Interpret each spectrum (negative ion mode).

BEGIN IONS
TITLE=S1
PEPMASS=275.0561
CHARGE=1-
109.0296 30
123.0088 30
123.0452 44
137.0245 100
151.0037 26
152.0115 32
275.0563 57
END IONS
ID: The ion is C14H11O6-.
Peak assignments: 275.0563 = precursor; 152.0115 = C7H4O4-•; 137.0245 = C7H5O3-; 123.0452 = C7H7O2-; 109.0296 = C6H5O2-

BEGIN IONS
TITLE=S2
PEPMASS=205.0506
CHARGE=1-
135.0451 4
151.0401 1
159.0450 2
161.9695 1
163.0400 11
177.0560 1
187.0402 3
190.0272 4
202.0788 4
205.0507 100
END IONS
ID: The ion is C11H9O4-.
Peak assignments: 205.0507 = precursor; 190.0272 = C10H6O4-•; 187.0402 = C11H7O3- loss of H2O; 177.0560 = C10H9O3- loss of CO; 163.0400 = C9H7O3- loss of C2H2O; 159.0450 = C10H7O2- loss of CH2O2; 151.0401 = C8H7O3- loss of C3H2O; 135.0451 = C8H7O2- loss of C3H2O2

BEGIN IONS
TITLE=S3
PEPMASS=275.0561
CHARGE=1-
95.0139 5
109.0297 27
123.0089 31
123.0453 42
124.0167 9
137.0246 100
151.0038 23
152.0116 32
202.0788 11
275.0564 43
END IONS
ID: The ion is C14H11O6-. Class: Benzene and substituted derivatives.
Peak assignments: 275.0564 = precursor; 152.0116 = C7H4O4-•; 137.0246 = C7H5O3-; 123.0453 = C7H7O2-; 109.0297 = C6H5O2-; 95.0139 = C5H3O2-

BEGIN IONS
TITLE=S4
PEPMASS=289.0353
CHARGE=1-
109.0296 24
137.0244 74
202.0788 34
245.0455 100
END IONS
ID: C14H9O7-; most likely C14H10O7 as [M-H]-. No structure assigned.
Peak assignments: 245.0455 = C13H9O5- loss of CO2; 137.0244 = C7H5O3-; 109.0296 = C6H5O2-

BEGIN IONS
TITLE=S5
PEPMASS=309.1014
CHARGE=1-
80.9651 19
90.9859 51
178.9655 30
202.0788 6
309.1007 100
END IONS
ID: C12H21O7S-; most likely C12H22O7S as [M-H]-. No structure assigned.
Ranked candidates for C12H22O7S [M-H]-: 0.16 4-(2-ethylhexoxy)-4-oxo-2-sulfobutanoic acid, CCCCC(CC)COC(=O)CC(C(=O)O)S(=O)(=O)O; 0.12 4-(2-ethylhexoxy)-4-oxo-3-sulfobutanoic acid, CCCCC(CC)COC(=O)C(CC(=O)O)S(=O)(=O)O; 0.08 4-octoxy-4-oxo-3-sulfobutanoic acid, CCCCCCCCOC(=O)C(CC(=O)O)S(=O)(=O)O; 0.05 4-octan-2-yloxy-4-oxo-3-sulfobutanoic acid, CCCCCCC(C)OC(=O)C(CC(=O)O)S(=O)(=O)O; 0.59 other
Peak assignments: 309.1007 = precursor; 178.9655 = C4H3O6S-; 90.9859 = C2H3O2S-; 80.9651 = HO3S-

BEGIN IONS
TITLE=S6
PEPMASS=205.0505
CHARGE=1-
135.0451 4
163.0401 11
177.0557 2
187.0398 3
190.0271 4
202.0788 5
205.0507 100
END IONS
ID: The ion is C11H9O4-.
Peak assignments: 205.0507 = precursor; 190.0271 = C10H6O4-•; 187.0398 = C11H7O3- loss of H2O; 177.0557 = C10H9O3- loss of CO; 163.0401 = C9H7O3- loss of C2H2O; 135.0451 = C8H7O2- loss of C3H2O2

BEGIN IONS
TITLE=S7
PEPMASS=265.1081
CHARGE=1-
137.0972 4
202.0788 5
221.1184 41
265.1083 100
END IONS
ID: C14H17O5-; most likely C14H18O5 as [M-H]-. No structure assigned.
Peak assignments: 265.1083 = precursor; 221.1184 = C13H17O3- loss of CO2; 137.0972 = C9H13O-

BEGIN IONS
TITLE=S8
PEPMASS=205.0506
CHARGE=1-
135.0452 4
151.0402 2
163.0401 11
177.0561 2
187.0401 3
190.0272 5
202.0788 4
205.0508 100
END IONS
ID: The ion is C11H9O4-.
Peak assignments: 205.0508 = precursor; 190.0272 = C10H6O4-•; 187.0401 = C11H7O3- loss of H2O; 177.0561 = C10H9O3- loss of CO; 163.0401 = C9H7O3- loss of C2H2O; 151.0402 = C8H7O3- loss of C3H2O; 135.0452 = C8H7O2- loss of C3H2O2

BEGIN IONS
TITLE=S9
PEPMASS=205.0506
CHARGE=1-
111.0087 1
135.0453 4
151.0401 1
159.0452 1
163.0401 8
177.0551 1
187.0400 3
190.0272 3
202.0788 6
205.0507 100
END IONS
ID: The ion is C11H9O4-.
Peak assignments: 205.0507 = precursor; 190.0272 = C10H6O4-•; 187.0400 = C11H7O3- loss of H2O; 177.0551 = C10H9O3- loss of CO; 163.0401 = C9H7O3- loss of C2H2O; 159.0452 = C10H7O2- loss of CH2O2; 151.0401 = C8H7O3- loss of C3H2O; 135.0453 = C8H7O2- loss of C3H2O2; 111.0087 = C5H3O3- loss of C6H6O

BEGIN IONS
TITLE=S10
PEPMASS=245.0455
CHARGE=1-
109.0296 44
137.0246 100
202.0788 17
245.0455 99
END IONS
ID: C13H9O5-; most likely C13H10O5 as [M-H]-. No structure assigned.
Peak assignments: 245.0455 = precursor; 137.0246 = C7H5O3-; 109.0296 = C6H5O2-

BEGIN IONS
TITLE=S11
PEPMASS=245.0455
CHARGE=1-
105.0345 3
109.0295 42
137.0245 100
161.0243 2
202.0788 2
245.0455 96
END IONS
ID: The ion is C13H9O5-.
Peak assignments: 245.0455 = precursor; 137.0245 = C7H5O3-; 109.0295 = C6H5O2-

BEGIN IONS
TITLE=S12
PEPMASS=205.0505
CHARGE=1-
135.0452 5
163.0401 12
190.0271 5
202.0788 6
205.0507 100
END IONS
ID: The ion is C11H9O4-.
Peak assignments: 205.0507 = precursor; 190.0271 = C10H6O4-•; 163.0401 = C9H7O3- loss of C2H2O; 135.0452 = C8H7O2- loss of C3H2O2

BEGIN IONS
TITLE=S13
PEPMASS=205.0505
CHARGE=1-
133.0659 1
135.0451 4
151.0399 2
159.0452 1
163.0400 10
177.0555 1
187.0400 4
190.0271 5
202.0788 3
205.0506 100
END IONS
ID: The ion is C11H9O4-.
Peak assignments: 205.0506 = precursor; 190.0271 = C10H6O4-•; 187.0400 = C11H7O3- loss of H2O; 177.0555 = C10H9O3- loss of CO; 163.0400 = C9H7O3- loss of C2H2O; 159.0452 = C10H7O2- loss of CH2O2; 151.0399 = C8H7O3- loss of C3H2O; 135.0451 = C8H7O2- loss of C3H2O2; 133.0659 = C9H9O- loss of C2O3

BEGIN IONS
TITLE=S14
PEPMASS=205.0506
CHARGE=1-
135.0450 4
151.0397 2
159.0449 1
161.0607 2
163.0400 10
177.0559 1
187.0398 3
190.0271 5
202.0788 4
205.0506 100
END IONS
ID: The ion is C11H9O4-.
Peak assignments: 205.0506 = precursor; 190.0271 = C10H6O4-•; 187.0398 = C11H7O3- loss of H2O; 177.0559 = C10H9O3- loss of CO; 163.0400 = C9H7O3- loss of C2H2O; 161.0607 = C10H9O2- loss of CO2; 159.0449 = C10H7O2- loss of CH2O2; 151.0397 = C8H7O3- loss of C3H2O; 135.0450 = C8H7O2- loss of C3H2O2

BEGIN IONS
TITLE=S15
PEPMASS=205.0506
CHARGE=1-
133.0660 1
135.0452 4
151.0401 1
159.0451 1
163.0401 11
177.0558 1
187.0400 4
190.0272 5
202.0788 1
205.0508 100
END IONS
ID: The ion is C11H9O4-.
Peak assignments: 205.0508 = precursor; 190.0272 = C10H6O4-•; 187.0400 = C11H7O3- loss of H2O; 177.0558 = C10H9O3- loss of CO; 163.0401 = C9H7O3- loss of C2H2O; 159.0451 = C10H7O2- loss of CH2O2; 151.0401 = C8H7O3- loss of C3H2O; 135.0452 = C8H7O2- loss of C3H2O2; 133.0660 = C9H9O- loss of C2O3

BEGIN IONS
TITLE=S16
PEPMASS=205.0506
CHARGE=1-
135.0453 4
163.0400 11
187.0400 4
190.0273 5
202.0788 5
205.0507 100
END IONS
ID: The ion is C11H9O4-.
Peak assignments: 205.0507 = precursor; 190.0273 = C10H6O4-•; 187.0400 = C11H7O3- loss of H2O; 163.0400 = C9H7O3- loss of C2H2O; 135.0453 = C8H7O2- loss of C3H2O2

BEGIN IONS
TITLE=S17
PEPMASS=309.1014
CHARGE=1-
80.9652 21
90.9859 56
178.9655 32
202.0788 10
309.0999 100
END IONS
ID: C12H21O7S-; most likely C12H22O7S as [M-H]-. No structure assigned.
Ranked candidates for C12H22O7S [M-H]-: 0.16 4-(2-ethylhexoxy)-4-oxo-2-sulfobutanoic acid, CCCCC(CC)COC(=O)CC(C(=O)O)S(=O)(=O)O; 0.12 4-(2-ethylhexoxy)-4-oxo-3-sulfobutanoic acid, CCCCC(CC)COC(=O)C(CC(=O)O)S(=O)(=O)O; 0.08 4-octoxy-4-oxo-3-sulfobutanoic acid, CCCCCCCCOC(=O)C(CC(=O)O)S(=O)(=O)O; 0.05 4-octan-2-yloxy-4-oxo-3-sulfobutanoic acid, CCCCCCC(C)OC(=O)C(CC(=O)O)S(=O)(=O)O; 0.59 other
Peak assignments: 309.0999 = precursor; 178.9655 = C4H3O6S-; 90.9859 = C2H3O2S-; 80.9652 = HO3S-

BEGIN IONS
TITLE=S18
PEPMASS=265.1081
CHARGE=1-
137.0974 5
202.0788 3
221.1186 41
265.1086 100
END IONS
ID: C14H17O5-; most likely C14H18O5 as [M-H]-. No structure assigned.
Peak assignments: 265.1086 = precursor; 221.1186 = C13H17O3- loss of CO2; 137.0974 = C9H13O-

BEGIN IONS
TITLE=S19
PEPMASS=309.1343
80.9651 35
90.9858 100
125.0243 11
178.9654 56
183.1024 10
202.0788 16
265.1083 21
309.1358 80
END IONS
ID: Not annotated.

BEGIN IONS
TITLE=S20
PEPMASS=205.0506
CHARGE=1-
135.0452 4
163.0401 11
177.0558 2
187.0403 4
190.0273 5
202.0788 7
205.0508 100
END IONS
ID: The ion is C11H9O4-.
Peak assignments: 205.0508 = precursor; 190.0273 = C10H6O4-•; 187.0403 = C11H7O3- loss of H2O; 177.0558 = C10H9O3- loss of CO; 163.0401 = C9H7O3- loss of C2H2O; 135.0452 = C8H7O2- loss of C3H2O2
